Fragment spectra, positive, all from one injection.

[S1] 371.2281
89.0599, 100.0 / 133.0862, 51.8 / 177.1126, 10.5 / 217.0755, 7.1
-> The ion is C16H35O9+. Likely class: Organooxygen compounds. Retention 2.5 min.
Assigned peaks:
177.1126 = C8H17O4+
133.0862 = C6H13O3+
89.0599 = C4H9O2+

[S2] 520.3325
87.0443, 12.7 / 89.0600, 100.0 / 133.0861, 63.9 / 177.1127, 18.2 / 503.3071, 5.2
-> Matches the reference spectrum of undecaethylene glycol. Formula C22H46O12, ion [M+NH4]+, structure OCCOCCOCCOCCOCCOCCOCCOCCOCCOCCOCCO. Compound class: Organic oxygen compounds > Organooxygen compounds. Retention 2.9 min.
Assigned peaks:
503.3071 = C22H47O12+ loss of NH3
177.1127 = C8H17O4+ from *CCOCCOCCOCCO
133.0861 = C6H13O3+ from *CCOCCOCCO
89.0600 = C4H9O2+ from *CCOCCO
87.0443 = C4H7O2+

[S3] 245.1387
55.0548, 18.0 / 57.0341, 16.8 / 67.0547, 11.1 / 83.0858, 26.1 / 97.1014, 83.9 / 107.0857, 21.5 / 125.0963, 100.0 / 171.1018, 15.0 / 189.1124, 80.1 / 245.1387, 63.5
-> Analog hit: Diethyl 2-methyl-3-oxosuccinate | CCOC(=O)C(=O)C(C)C(=O)OCC | [M+H]+ | delta +42.0470 | +C3H6. Likely C12H20O5, observed as [M+H]+. The scaffold is a hypothesis. Retention 2.8 min.
Assigned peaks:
245.1387 = C12H21O5+ precursor
189.1124 = C9H17O4+ loss of C3H4O
171.1018 = C9H15O3+ loss of C3H6O2
125.0963 = C8H13O+
107.0857 = C8H11+
97.1014 = C7H13+
83.0858 = C6H11+
67.0547 = C5H7+
57.0341 = C3H5O+
55.0548 = C4H7+

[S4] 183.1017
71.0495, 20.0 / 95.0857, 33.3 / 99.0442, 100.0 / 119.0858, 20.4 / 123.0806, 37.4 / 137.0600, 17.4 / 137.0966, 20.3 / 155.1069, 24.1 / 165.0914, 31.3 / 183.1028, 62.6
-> The ion is C10H15O3+. Retention 2.3 min.
Assigned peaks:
183.1028 = C10H15O3+ precursor
165.0914 = C10H13O2+ loss of H2O
155.1069 = C9H15O2+ loss of CO
137.0966 = C9H13O+ loss of CH2O2
137.0600 = C8H9O2+ loss of C2H6O
123.0806 = C8H11O+ loss of C2H4O2
119.0858 = C9H11+ loss of CH2O2 + H2O
99.0442 = C5H7O2+ loss of C5H8O
95.0857 = C7H11+ loss of C3H4O3
71.0495 = C4H7O+

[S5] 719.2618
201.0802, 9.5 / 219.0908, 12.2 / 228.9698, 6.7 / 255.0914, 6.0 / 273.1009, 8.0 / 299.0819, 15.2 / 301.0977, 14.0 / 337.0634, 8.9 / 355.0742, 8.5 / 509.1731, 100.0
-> No confident match or formula. Retention 3.1 min.

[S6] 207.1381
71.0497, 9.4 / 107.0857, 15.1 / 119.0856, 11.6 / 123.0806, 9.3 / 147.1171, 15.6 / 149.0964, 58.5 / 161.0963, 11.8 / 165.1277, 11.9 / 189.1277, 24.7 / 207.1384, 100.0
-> Likely formula C13H18O2 ([M+H]+, ion C13H19O2+). Retention 2.5 min.
Assigned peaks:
207.1384 = C13H19O2+ precursor
189.1277 = C13H17O+ loss of H2O
165.1277 = C11H17O+ loss of C2H2O
161.0963 = C11H13O+ loss of C2H6O
149.0964 = C10H13O+ loss of C3H6O
147.1171 = C11H15+ loss of C2H4O2
123.0806 = C8H11O+ loss of C5H8O
119.0856 = C9H11+ loss of C4H8O2
107.0857 = C8H11+
71.0497 = C4H7O+
Structure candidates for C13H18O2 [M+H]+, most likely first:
4-Oxo-b-ionone, CC(=O)C=CC1=C(C)C(=O)CCC1(C)C (0.07)
CC1=CCC2(O1)C(C)=CC(=O)CC2(C)C (0.06)
3,5,5-trimethyl-4-[(E)-3-oxobut-1-enyl]cyclohex-3-en-1-one, CC(=O)C=CC1=C(C)CC(=O)CC1(C)C (0.05)
something else (0.82)

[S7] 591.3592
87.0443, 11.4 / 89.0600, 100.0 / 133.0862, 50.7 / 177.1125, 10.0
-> C26H54O14, seen as [M+H]+. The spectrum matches HO-PEG13-OH, OCCOCCOCCOCCOCCOCCOCCOCCOCCOCCOCCOCCOCCO (MSI level 2). Retention 2.8 min.
Assigned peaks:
177.1125 = C8H17O4+ from *CCOCCOCCOCCO
133.0862 = C6H13O3+ from *CCOCCOCCO
89.0600 = C4H9O2+ from *CCOCCO
87.0443 = C4H7O2+

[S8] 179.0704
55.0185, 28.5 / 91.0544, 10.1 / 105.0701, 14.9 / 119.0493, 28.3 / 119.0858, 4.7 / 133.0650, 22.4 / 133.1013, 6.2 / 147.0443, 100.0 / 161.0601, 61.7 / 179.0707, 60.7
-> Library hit: Coniferyl aldehyde; C10H10O3; [M+H]+; COc1cc(C=CC=O)ccc1O. Class: Benzenoids > Phenols. Retention 2.9 min.
Assigned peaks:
179.0707 = C10H11O3+ precursor
161.0601 = C10H9O2+ loss of H2O
147.0443 = C9H7O2+ coumaroyl acylium
133.0650 = C9H9O+ loss of CH2O2
119.0493 = C8H7O+ loss of C2H4O2
105.0701 = C8H9+ loss of C2H2O3
91.0544 = C7H7+ benzyl/tropylium
55.0185 = C3H3O+

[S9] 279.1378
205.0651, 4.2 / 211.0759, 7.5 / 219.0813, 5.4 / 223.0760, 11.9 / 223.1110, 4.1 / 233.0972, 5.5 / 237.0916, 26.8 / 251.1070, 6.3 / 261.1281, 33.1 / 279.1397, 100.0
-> The ion is C19H19O2+. Retention 2.7 min.
Assigned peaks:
279.1397 = C19H19O2+ precursor
261.1281 = C19H17O+ loss of H2O
251.1070 = C17H15O2+ loss of C2H4
237.0916 = C16H13O2+ loss of C3H6
233.0972 = C17H13O+ loss of C2H6O
223.0760 = C15H11O2+ loss of C4H8
219.0813 = C16H11O+ loss of C3H8O
211.0759 = C14H11O2+ loss of C5H8
205.0651 = C15H9O+ loss of C4H10O

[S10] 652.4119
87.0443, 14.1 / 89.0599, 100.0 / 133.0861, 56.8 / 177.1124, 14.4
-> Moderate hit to HO-PEG14-OH, OCCOCCOCCOCCOCCOCCOCCOCCOCCOCCOCCOCCOCCOCCO; C28H58O15 as [M+NH4]+. The formula is firmer than the structure. Retention 2.8 min.
Assigned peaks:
177.1124 = C8H17O4+
133.0861 = C6H13O3+
89.0599 = C4H9O2+
87.0443 = C4H7O2+

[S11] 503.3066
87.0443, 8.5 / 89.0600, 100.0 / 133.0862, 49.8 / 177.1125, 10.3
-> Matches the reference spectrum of undecaethylene glycol. Formula C22H46O12, ion [M+H]+, structure C(COCCOCCOCCO)OCCOCCOCCOCCOCCOCCOCCO. Class: Organic oxygen compounds / Organooxygen compounds. Retention 2.6 min.
Assigned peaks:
177.1125 = C8H17O4+ from *CCOCCOCCOCCO
133.0862 = C6H13O3+ from *CCOCCOCCO
89.0600 = C4H9O2+ from *CCOCCO
87.0443 = C4H7O2+

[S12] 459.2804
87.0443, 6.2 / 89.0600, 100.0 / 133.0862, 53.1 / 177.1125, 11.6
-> Best structure, with high confidence: decaethylene glycol, OCCOCCOCCOCCOCCOCCOCCOCCOCCOCCO (C20H42O11, [M+H]+). Likely class: Organooxygen compounds. Retention 2.8 min.
Assigned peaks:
177.1125 = C8H17O4+ from *CCOCCOCCOCCO
133.0862 = C6H13O3+ from *CCOCCOCCO
89.0600 = C4H9O2+ from *CCOCCO
87.0443 = C4H7O2+
Structure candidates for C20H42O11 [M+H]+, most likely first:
decaethylene glycol, OCCOCCOCCOCCOCCOCCOCCOCCOCCOCCO (0.92)
something else (0.08)

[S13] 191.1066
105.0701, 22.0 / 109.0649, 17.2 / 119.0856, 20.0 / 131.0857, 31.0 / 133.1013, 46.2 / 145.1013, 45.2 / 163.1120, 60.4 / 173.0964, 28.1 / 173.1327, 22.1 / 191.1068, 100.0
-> The ion is C12H15O2+. Retention 3.2 min.
Assigned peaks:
191.1068 = C12H15O2+ precursor
173.0964 = C12H13O+ loss of H2O
163.1120 = C11H15O+ loss of CO
145.1013 = C11H13+ loss of CH2O2
133.1013 = C10H13+ loss of C2H2O2
131.0857 = C10H11+ loss of C2H4O2
119.0856 = C9H11+ loss of C3H4O2
109.0649 = C7H9O+ loss of C5H6O
105.0701 = C8H9+ loss of C4H6O2

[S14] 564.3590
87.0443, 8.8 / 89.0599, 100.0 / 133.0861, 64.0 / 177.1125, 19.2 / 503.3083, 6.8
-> Tentative: dodecaethylene glycol (C24H50O13, [M+NH4]+), OCCOCCOCCOCCOCCOCCOCCOCCOCCOCCOCCOCCO, or a close isomer. Class: Organic oxygen compounds / Organooxygen compounds. Retention 2.6 min.
Assigned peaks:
177.1125 = C8H17O4+
133.0861 = C6H13O3+
89.0599 = C4H9O2+
87.0443 = C4H7O2+

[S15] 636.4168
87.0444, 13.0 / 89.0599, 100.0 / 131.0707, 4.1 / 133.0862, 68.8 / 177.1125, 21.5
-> Likely formula C28H58O14 ([M+NH4]+, ion C28H62NO14+). Likely class: Organooxygen compounds. Retention 2.8 min.
Assigned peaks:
177.1125 = C8H17O4+
133.0862 = C6H13O3+
131.0707 = C6H11O3+
89.0599 = C4H9O2+
87.0444 = C4H7O2+
Structure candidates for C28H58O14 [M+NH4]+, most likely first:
CCOCCOCCOCCOCCOCCOCCOCCOCCOCCOCCOCCOCCOCCO (0.19)
OCCOCCOCCOCCOCCOCCOCCCCOCCOCCOCCOCCOCCOCCO (in silico) (0.13)
something else (0.68)

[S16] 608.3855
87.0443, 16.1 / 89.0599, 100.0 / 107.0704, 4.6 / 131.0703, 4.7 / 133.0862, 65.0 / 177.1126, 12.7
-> Best structure, with high confidence: HO-PEG13-OH, OCCOCCOCCOCCOCCOCCOCCOCCOCCOCCOCCOCCOCCO (C26H54O14, [M+NH4]+). Likely class: Organooxygen compounds. Retention 3.0 min.
Assigned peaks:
177.1126 = C8H17O4+ from *CCOCCOCCOCCO
133.0862 = C6H13O3+ from *CCOCCOCCO
131.0703 = C6H11O3+
107.0704 = C4H11O3+ from *OCCOCCO
89.0599 = C4H9O2+ from *CCOCCO
87.0443 = C4H7O2+
Structure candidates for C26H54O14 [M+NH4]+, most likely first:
HO-PEG13-OH, OCCOCCOCCOCCOCCOCCOCCOCCOCCOCCOCCOCCOCCO (0.97)
something else (0.03)

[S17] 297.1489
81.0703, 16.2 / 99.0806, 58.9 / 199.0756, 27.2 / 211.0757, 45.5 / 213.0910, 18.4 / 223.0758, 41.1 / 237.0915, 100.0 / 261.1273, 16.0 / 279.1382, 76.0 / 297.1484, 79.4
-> The ion is C19H21O3+. Retention 3.1 min.
Assigned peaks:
297.1484 = C19H21O3+ precursor
279.1382 = C19H19O2+ loss of H2O
261.1273 = C19H17O+ loss of 2 H2O
237.0915 = C16H13O2+ loss of C3H8O
223.0758 = C15H11O2+ loss of C4H10O
213.0910 = C14H13O2+ loss of C5H8O
211.0757 = C14H11O2+ loss of C5H10O
199.0756 = C13H11O2+ loss of C6H10O
99.0806 = C6H11O+
81.0703 = C6H9+

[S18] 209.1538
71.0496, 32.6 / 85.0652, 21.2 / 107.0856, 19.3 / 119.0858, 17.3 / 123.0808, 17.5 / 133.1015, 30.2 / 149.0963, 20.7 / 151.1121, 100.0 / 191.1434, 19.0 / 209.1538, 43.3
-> The ion is C13H21O2+. Retention 2.4 min.
Assigned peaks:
209.1538 = C13H21O2+ precursor
191.1434 = C13H19O+ loss of H2O
151.1121 = C10H15O+ loss of C3H6O
149.0963 = C10H13O+ loss of C3H8O
133.1015 = C10H13+ loss of C3H8O2
123.0808 = C8H11O+ loss of C5H10O
119.0858 = C9H11+ loss of C4H10O2
107.0856 = C8H11+
85.0652 = C5H9O+
71.0496 = C4H7O+

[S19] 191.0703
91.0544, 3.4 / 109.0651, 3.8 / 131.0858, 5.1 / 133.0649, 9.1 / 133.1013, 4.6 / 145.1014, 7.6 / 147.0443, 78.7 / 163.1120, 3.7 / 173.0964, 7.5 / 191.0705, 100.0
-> The ion is C11H11O3+. Retention 3.0 min.
Assigned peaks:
191.0705 = C11H11O3+ precursor
147.0443 = C9H7O2+ loss of C2H4O
133.0649 = C9H9O+ loss of C2H2O2
109.0651 = C7H9O+ loss of C4H2O2
91.0544 = C7H7+

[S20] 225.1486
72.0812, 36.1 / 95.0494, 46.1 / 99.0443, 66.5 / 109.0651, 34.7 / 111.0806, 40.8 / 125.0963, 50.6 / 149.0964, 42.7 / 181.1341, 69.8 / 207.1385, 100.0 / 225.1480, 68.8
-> Likely formula C13H20O3 ([M+H]+, ion C13H21O3+). Retention 2.7 min.
Assigned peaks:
225.1480 = C13H21O3+ precursor
207.1385 = C13H19O2+ loss of H2O
149.0964 = C10H13O+ loss of C3H8O2
125.0963 = C8H13O+
111.0806 = C7H11O+
109.0651 = C7H9O+
99.0443 = C5H7O2+
95.0494 = C6H7O+

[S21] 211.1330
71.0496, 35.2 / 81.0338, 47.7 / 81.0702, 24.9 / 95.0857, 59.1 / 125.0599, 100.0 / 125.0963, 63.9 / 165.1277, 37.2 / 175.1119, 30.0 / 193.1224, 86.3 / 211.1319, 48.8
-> The ion is C12H19O3+. Retention 2.7 min.
Assigned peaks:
211.1319 = C12H19O3+ precursor
193.1224 = C12H17O2+ loss of H2O
175.1119 = C12H15O+ loss of 2 H2O
165.1277 = C11H17O+ loss of CH2O2
125.0963 = C8H13O+ loss of C4H6O2
125.0599 = C7H9O2+ loss of C5H10O
95.0857 = C7H11+
81.0702 = C6H9+
81.0338 = C5H5O+
71.0496 = C4H7O+
Structure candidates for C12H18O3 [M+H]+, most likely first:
Pestatheranone A, CCCC(=O)CCCC1=C(C)C(=O)OC1 (0.15)
something else (0.85)

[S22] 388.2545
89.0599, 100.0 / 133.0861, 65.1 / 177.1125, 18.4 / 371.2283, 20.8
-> Best structure, with high confidence: Octaethylene glycol, OCCOCCOCCOCCOCCOCCOCCOCCO (C16H34O9, [M+NH4]+). Likely class: Organooxygen compounds. Retention 2.3 min.
Assigned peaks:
371.2283 = C16H35O9+ loss of NH3
177.1125 = C8H17O4+ from *CCOCCOCCOCCO
133.0861 = C6H13O3+ from *CCOCCOCCO
89.0599 = C4H9O2+ from *CCOCCO
Structure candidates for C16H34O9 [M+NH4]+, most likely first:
Octaethylene glycol, OCCOCCOCCOCCOCCOCCOCCOCCO (0.91)
something else (0.09)

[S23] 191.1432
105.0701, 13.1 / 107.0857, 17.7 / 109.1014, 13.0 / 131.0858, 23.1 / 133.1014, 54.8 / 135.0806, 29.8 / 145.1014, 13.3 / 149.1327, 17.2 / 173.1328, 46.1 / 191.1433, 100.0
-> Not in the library, but it fragments like b-Caryophyllene oxide (C=C1CCC2OC2(C)CCC2C1CC2(C)C) offset by -30.0470 = -C2H6. So [M+H]+ of C13H18O. Treat the relationship as a lead only. Retention 2.7 min.
Assigned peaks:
191.1433 = C13H19O+ precursor
173.1328 = C13H17+ loss of H2O
149.1327 = C11H17+ loss of C2H2O
145.1014 = C11H13+ loss of C2H6O
135.0806 = C9H11O+ loss of C4H8
133.1014 = C10H13+ loss of C3H6O
131.0858 = C10H11+ loss of C3H8O
109.1014 = C8H13+ loss of C5H6O
107.0857 = C8H11+ loss of C5H8O
105.0701 = C8H9+ loss of C5H10O

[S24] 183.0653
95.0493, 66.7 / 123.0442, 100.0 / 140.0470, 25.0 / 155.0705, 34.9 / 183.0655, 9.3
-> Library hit: Syringaldehyde; C9H10O4; [M+H]+; COc1cc(C=O)cc(OC)c1O. Belongs to Phenols. Retention 2.5 min.
Assigned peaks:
183.0655 = C9H11O4+ precursor
155.0705 = C8H11O3+ loss of CO
140.0470 = C7H8O3+•
123.0442 = C7H7O2+ loss of C2H4O2
95.0493 = C6H7O+ loss of C3H4O3

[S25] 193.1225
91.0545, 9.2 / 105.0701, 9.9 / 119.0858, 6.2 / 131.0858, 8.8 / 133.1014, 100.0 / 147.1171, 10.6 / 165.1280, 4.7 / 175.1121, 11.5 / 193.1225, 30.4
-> The ion is C12H17O2+. Retention 2.3 min.
Assigned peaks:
193.1225 = C12H17O2+ precursor
175.1121 = C12H15O+ loss of H2O
165.1280 = C11H17O+ loss of CO
147.1171 = C11H15+ loss of CH2O2
133.1014 = C10H13+ loss of C2H4O2
131.0858 = C10H11+ loss of C2H6O2
119.0858 = C9H11+ loss of C3H6O2
105.0701 = C8H9+ loss of C4H8O2
91.0545 = C7H7+

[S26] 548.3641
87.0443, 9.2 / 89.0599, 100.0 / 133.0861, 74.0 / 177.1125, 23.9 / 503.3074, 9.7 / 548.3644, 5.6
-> Likely formula C24H50O12 ([M+NH4]+, ion C24H54NO12+). Likely class: Organooxygen compounds. Retention 2.6 min.
Assigned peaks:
548.3644 = C24H54NO12+ precursor
503.3074 = C22H47O12+ loss of C2H7N
177.1125 = C8H17O4+
133.0861 = C6H13O3+
89.0599 = C4H9O2+
87.0443 = C4H7O2+
Structure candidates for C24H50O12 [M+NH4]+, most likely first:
CCOCCOCCOCCOCCOCCOCCOCCOCCOCCOCCOCCO (in silico) (0.13)
something else (0.87)

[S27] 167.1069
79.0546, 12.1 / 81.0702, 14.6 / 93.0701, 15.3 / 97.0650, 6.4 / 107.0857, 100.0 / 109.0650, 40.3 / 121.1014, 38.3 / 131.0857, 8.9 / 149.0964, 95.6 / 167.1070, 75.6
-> The ion is C10H15O2+. Retention 2.5 min.
Assigned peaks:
167.1070 = C10H15O2+ precursor
149.0964 = C10H13O+ loss of H2O
131.0857 = C10H11+ loss of 2 H2O
121.1014 = C9H13+ loss of CH2O2
109.0650 = C7H9O+ loss of C3H6O
107.0857 = C8H11+ loss of C2H4O2
97.0650 = C6H9O+ loss of C4H6O
93.0701 = C7H9+ loss of C3H6O2
81.0702 = C6H9+ loss of C4H6O2
79.0546 = C6H7+ loss of C4H8O2

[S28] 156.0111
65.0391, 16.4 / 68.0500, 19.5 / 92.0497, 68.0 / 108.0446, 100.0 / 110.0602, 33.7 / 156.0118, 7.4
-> Best structure, with high confidence: Sulfanilic acid, Nc1ccc(S(=O)(=O)O)cc1 (C6H7NO3S, [M+H-H2O]+). Likely class: Benzene and substituted derivatives. Retention 2.3 min.
Assigned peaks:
156.0118 = C6H6NO2S+ precursor
108.0446 = C6H6NO+ loss of OS
92.0497 = C6H6N+ from *c1ccc(N)cc1
68.0500 = C4H6N+ loss of C2O2S
65.0391 = C5H5+ loss of CHNO2S
Structure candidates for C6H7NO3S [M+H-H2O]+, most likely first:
Sulfanilic acid, Nc1ccc(S(=O)(=O)O)cc1 (0.99)
something else (0.01)

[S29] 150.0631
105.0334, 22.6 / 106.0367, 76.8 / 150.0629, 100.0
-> Unknown. Retention 3.1 min.

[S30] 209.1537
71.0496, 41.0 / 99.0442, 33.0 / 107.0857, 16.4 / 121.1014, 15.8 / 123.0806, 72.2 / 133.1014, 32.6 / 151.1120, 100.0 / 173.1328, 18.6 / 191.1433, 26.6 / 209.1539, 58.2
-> Likely formula C13H20O2 ([M+H]+, ion C13H21O2+). Retention 2.8 min.
Assigned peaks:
209.1539 = C13H21O2+ precursor
191.1433 = C13H19O+ loss of H2O
173.1328 = C13H17+ loss of 2 H2O
151.1120 = C10H15O+ loss of C3H6O
133.1014 = C10H13+ loss of C3H8O2
123.0806 = C8H11O+ loss of C5H10O
121.1014 = C9H13+ loss of C4H8O2
107.0857 = C8H11+
99.0442 = C5H7O2+
71.0496 = C4H7O+
Structure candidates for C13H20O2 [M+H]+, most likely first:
CC(=O)C=CC12OC1(C)CCCC2(C)C (0.16)
3,5,5-trimethyl-4-(3-oxobutyl)cyclohex-2-en-1-one, CC(=O)CCC1C(C)=CC(=O)CC1(C)C (0.09)
something else (0.75)

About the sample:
Organism or sample type: Homo sapiens
Instrument: Q Exactive
Sample: material: feces swab; clinical group: Staphylococcus aureus device infection; extract: ethanol-water (9:1); time: day 6; method: C18 reverse phase, positive ESI, Q Exactive; treatment: bacteriophage therapy with antibiotics
Title: Bacteriophage
Tags: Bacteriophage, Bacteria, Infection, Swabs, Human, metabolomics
